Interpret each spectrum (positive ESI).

{"title": "F1", "selected_ion_mz": 395.1701, "z": "1+", "ions": [[395.168,9999,"precursor"],[202.078,6923],[377.160,6894,"C20H25O7+ (H2O lost)"],[331.154,4953,"C19H23O5+ (CH2O2 + H2O lost)"],[359.149,4912,"C20H23O6+ (2 H2O lost)"],[349.165,4167,"C19H25O6+ (CH2O2 lost)"],[313.143,3698,"C19H21O4+ (CH6O4 lost)"],[271.133,3205,"C17H19O3+"],[285.149,3191,"C18H21O3+"],[317.139,3088,"C18H21O5+ (C2H6O3 lost)"]]}
ID: C20H27O8+; most likely C20H26O8 as [M+H]+. No structure assigned. It comes off at 5.3 min.

{"title": "F2", "selected_ion_mz": 151.0754, "z": "1+", "ions": [[123.080,9999],[151.075,8813,"precursor"],[95.086,4209,"C7H11+ (C2O2 lost)"],[105.070,3222,"C8H9+ (CH2O2 lost)"],[109.065,2842,"C7H9O+ (C2H2O lost)"],[81.070,2392,"C6H9+ (C3H2O2 lost)"],[123.117,2012],[109.101,1968],[107.085,1933,"C8H11+ (CO2 lost)"],[133.065,1501,"C9H9O+ (H2O lost)"]]}
ID: Composition C9H11O2+; not identified further. It comes off at 5.3 min.

{"title": "F3", "selected_ion_mz": 153.0910, "z": "1+", "ions": [[125.096,9999,"C8H13O+ (CO lost)"],[153.091,7011,"precursor"],[55.018,6074,"C3H3O+ (C6H10O lost)"],[95.049,5663,"C6H7O+ (C3H6O lost)"],[107.085,4238,"C8H11+ (CH2O2 lost)"],[111.080,3466,"C7H11O+ (C2H2O lost)"],[93.070,3332,"C7H9+ (C2H4O2 lost)"],[125.060,1832,"C7H9O2+ (C2H4 lost)"],[135.080,1637,"C9H11O+ (H2O lost)"],[81.070,1612,"C6H9+ (C3H4O2 lost)"]]}
ID: Composition C9H13O2+; not identified further. It comes off at 5.3 min.

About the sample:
Source given for the study: environmental samples
Preparation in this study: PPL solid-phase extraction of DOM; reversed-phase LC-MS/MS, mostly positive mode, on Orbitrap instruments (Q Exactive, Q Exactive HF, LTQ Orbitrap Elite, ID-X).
Method: laboratory 19
Material: algae extract 45% in marine DOM
Extract: PPL solid-phase extraction
Project: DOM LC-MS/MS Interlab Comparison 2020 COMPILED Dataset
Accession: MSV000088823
